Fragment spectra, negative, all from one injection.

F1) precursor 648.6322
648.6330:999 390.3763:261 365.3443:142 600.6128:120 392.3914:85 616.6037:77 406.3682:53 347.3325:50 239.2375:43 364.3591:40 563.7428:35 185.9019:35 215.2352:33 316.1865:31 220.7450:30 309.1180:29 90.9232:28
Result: Likely formula C42H83NO3 ([M-H]-, ion C42H82NO3-). Class: Sphingolipids. It comes off at 879 s. Energy setting: 25.
Peaks: 347.3325 = C24H43O- | 364.3591 = C24H46NO- | 365.3443 = C24H45O2- | 390.3763 = C26H48NO- | 392.3914 = C26H50NO- | 648.6330 = C42H82NO3- (precursor)

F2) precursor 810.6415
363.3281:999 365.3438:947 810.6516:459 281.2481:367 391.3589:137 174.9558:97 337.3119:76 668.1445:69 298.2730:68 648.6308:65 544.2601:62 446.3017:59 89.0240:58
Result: Likely formula C47H90NO7P ([M-H]-, ion C47H89NO7P-). Class: Glycerophospholipids. It comes off at 879 s. Energy setting: 25.
Peaks: 89.0240 = C3H5O3- | 337.3119 = C22H41O2- | 363.3281 = C24H43O2- | 365.3438 = C24H45O2- | 391.3589 = C26H47O2- | 648.6308 = C42H82NO3-

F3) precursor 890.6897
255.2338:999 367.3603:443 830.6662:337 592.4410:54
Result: phosphatidylcholine; PC 16:0_24:0; C48H96NO8P; [M+HCOO]-. It comes off at 880 s. Energy setting: 25.
Peaks: 255.2338 = C16H31O2- | 367.3603 = C24H47O2- | 830.6662 = C47H93NO8P- (C2H4O2 lost)

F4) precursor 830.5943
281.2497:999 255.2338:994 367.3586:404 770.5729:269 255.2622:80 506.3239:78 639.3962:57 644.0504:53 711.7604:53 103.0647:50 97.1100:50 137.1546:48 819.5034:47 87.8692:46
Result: phosphatidylcholine; PC 18:1_18:1; C44H84NO8P; [M+HCOO]-. It comes off at 880 s. Energy setting: 25.
Peaks: 255.2338 = C16H31O2- | 281.2497 = C18H33O2- | 367.3586 = C24H47O2- | 770.5729 = C43H81NO8P- (C2H4O2 lost)

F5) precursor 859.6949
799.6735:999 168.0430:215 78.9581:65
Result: SM 42:1;O2, C47H95N2O6P, [M+HCOO]-; sphingomyelin by its class-specific fragments. It comes off at 883 s. Energy setting: 25.
Peaks: 168.0430 = C4H11NO4P- | 799.6735 = C46H92N2O6P- (C2H4O2 lost)

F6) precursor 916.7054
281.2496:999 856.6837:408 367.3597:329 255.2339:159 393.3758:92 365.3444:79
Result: Lipid: PC 18:1_24:0 (C50H98NO8P, [M+HCOO]-). It comes off at 884 s. Energy setting: 25.
Peaks: 255.2339 = C16H31O2- | 281.2496 = C18H33O2- | 365.3444 = C24H45O2- | 367.3597 = C24H47O2- | 393.3758 = C26H49O2- | 856.6837 = C49H95NO8P- (C2H4O2 lost)

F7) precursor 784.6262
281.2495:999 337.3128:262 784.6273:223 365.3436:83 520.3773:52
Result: Likely formula C45H88NO7P ([M-H]-, ion C45H87NO7P-). Class: Glycerophospholipids. It comes off at 884 s. Energy setting: 25.
Peaks: 281.2495 = C18H33O2- | 337.3128 = C22H41O2- | 365.3436 = C24H45O2- | 784.6273 = C45H87NO7P- (precursor)

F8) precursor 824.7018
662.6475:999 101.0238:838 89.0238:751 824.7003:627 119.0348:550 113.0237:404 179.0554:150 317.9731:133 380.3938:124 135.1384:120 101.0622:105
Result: Likely formula C49H95NO8 ([M-H]-, ion C49H94NO8-). Class: Sphingolipids. It comes off at 884 s. Energy setting: 25.
Peaks: 89.0238 = C3H5O3- | 101.0238 = C4H5O3- | 119.0348 = C4H7O4- | 662.6475 = C43H84NO3- | 824.7003 = C49H94NO8- (precursor)

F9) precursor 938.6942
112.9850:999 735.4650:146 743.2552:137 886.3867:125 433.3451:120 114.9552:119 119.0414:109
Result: The ion is C51H95F3NO10-. Class: Sphingolipids. Another ion of the same compound would help confirm this. It comes off at 884 s. Energy setting: 25.
Peaks: 112.9850 = C2F3O2-

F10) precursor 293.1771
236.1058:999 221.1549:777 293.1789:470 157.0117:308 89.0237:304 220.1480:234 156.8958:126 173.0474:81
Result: Likely formula C17H26O4 ([M-H]-, ion C17H25O4-). It comes off at 884 s. Energy setting: 25.
Peaks: 89.0237 = C3H5O3- | 220.1480 = C14H20O2-• | 221.1549 = C14H21O2- (C3H4O2 lost) | 236.1058 = C13H16O4-• | 293.1789 = C17H25O4- (precursor)

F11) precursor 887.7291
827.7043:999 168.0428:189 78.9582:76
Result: sphingomyelin; SM 44:1;O2; C49H99N2O6P; [M+HCOO]-. It comes off at 884 s. Energy setting: 25.
Peaks: 168.0428 = C4H11NO4P- | 827.7043 = C48H96N2O6P- (C2H4O2 lost)

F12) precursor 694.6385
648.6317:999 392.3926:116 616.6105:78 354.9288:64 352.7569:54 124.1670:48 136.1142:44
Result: The ion is C43H84NO5-. Class: Sphingolipids. It comes off at 885 s. Energy setting: 25.
Peaks: 136.1142 = C9H14N- | 648.6317 = C42H82NO3- (CH2O2 lost)

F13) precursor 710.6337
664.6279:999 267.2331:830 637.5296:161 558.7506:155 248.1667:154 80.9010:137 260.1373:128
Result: Tentative composition C43H84NO6-. It comes off at 886 s. Energy setting: 25.
Peaks: 248.1667 = C15H22NO2- | 267.2331 = C17H31O2- | 664.6279 = C42H82NO4- (CH2O2 lost)

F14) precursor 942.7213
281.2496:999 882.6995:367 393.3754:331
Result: phosphatidylcholine; PC 18:1_26:1; C52H100NO8P; [M+HCOO]-. It comes off at 887 s. Energy setting: 25.
Peaks: 281.2496 = C18H33O2- | 393.3754 = C26H49O2- | 882.6995 = C51H97NO8P- (C2H4O2 lost)

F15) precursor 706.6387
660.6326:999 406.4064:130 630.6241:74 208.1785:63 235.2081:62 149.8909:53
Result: The ion is C44H84NO5-. It comes off at 887 s. Energy setting: 25.
Peaks: 235.2081 = C16H27O- | 406.4064 = C27H52NO- | 660.6326 = C43H82NO3- (CH2O2 lost)

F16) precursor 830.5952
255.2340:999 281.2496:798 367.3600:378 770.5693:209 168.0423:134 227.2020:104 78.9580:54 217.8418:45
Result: [M+HCOO]- of PC 18:1_18:1, C44H84NO8P (rule-based lipid annotation). It comes off at 888 s. Energy setting: 25.
Peaks: 227.2020 = C14H27O2- | 255.2340 = C16H31O2- | 281.2496 = C18H33O2- | 367.3600 = C24H47O2-

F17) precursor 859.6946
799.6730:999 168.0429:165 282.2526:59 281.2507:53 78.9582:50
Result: Fragments are those of a sphingomyelin. Mass fits SM 42:1;O2, C47H95N2O6P, as [M+HCOO]-. Sum composition; the individual chains are not resolved. It comes off at 889 s. Energy setting: 25.
Peaks: 168.0429 = C4H11NO4P- | 799.6730 = C46H92N2O6P- (C2H4O2 lost)

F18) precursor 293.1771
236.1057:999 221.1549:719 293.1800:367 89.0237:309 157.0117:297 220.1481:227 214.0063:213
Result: Likely formula C17H26O4 ([M-H]-, ion C17H25O4-). It comes off at 892 s. Energy setting: 25.
Peaks: 220.1481 = C14H20O2-• | 221.1549 = C14H21O2- (C3H4O2 lost) | 236.1057 = C13H16O4-• | 293.1800 = C17H25O4- (precursor)

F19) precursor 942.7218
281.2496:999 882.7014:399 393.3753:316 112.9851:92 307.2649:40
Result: Level 3: PC 18:1_26:1 | C52H100NO8P | [M+HCOO]-. It comes off at 893 s. Energy setting: 25.
Peaks: 281.2496 = C18H33O2- | 307.2649 = C20H35O2- | 393.3753 = C26H49O2-

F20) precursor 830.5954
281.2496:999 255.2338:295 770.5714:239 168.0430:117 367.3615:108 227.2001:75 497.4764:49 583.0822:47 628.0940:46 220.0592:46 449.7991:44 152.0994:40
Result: phosphatidylcholine; PC 18:1_18:1; C44H84NO8P; [M+HCOO]-. It comes off at 895 s. Energy setting: 25.
Peaks: 168.0430 = C4H11NO4P- | 220.0592 = C4H15NO7P- | 255.2338 = C16H31O2- | 281.2496 = C18H33O2- | 770.5714 = C43H81NO8P- (C2H4O2 lost)

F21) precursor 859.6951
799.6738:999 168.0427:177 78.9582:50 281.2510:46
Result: Level 3: SM 42:1;O2 | C47H95N2O6P | [M+HCOO]-. It comes off at 896 s. Energy setting: 25.
Peaks: 168.0427 = C4H11NO4P- | 799.6738 = C46H92N2O6P- (C2H4O2 lost)

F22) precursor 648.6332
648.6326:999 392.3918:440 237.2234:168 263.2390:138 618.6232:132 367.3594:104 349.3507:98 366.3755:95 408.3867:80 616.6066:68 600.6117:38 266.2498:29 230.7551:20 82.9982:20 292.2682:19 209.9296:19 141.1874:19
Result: [M-H]- of C42H83NO3. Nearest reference: Cer 42:1;O2; the fit is partial. Belongs to ceramide. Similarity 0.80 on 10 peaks. It comes off at 896 s. Energy setting: 25.
Peaks: 237.2234 = C16H29O- | 263.2390 = C18H31O- | 266.2498 = C17H32NO- | 366.3755 = C24H48NO- | 367.3594 = C24H47O2- | 392.3918 = C26H50NO- | 408.3867 = C26H50NO2- | 648.6326 = C42H82NO3- (precursor)

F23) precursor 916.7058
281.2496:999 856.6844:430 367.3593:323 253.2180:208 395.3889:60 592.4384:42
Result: Head-group and chain ions give phosphatidylcholine: PC 18:1_24:0, C50H98NO8P, [M+HCOO]-. It comes off at 896 s. Energy setting: 25.
Peaks: 253.2180 = C16H29O2- | 281.2496 = C18H33O2- | 367.3593 = C24H47O2- | 592.4384 = C31H63NO7P- | 856.6844 = C49H95NO8P- (C2H4O2 lost)

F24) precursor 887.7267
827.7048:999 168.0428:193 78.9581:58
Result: [M+HCOO]- of SM 44:1;O2, C49H99N2O6P. It comes off at 898 s. Energy setting: 25.
Peaks: 168.0428 = C4H11NO4P- | 827.7048 = C48H96N2O6P- (C2H4O2 lost)

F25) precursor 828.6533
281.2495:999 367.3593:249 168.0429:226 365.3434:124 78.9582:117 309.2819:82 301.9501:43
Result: The ion is C47H91NO8P-. Class: Glycerophospholipids. It comes off at 898 s. Energy setting: 25.
Peaks: 168.0429 = C4H11NO4P- | 281.2495 = C18H33O2- | 309.2819 = C20H37O2- | 365.3434 = C24H45O2- | 367.3593 = C24H47O2-

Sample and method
Organism: Homo sapiens
MS platform: ABI Sciex 6600 TripleTOF
Preparation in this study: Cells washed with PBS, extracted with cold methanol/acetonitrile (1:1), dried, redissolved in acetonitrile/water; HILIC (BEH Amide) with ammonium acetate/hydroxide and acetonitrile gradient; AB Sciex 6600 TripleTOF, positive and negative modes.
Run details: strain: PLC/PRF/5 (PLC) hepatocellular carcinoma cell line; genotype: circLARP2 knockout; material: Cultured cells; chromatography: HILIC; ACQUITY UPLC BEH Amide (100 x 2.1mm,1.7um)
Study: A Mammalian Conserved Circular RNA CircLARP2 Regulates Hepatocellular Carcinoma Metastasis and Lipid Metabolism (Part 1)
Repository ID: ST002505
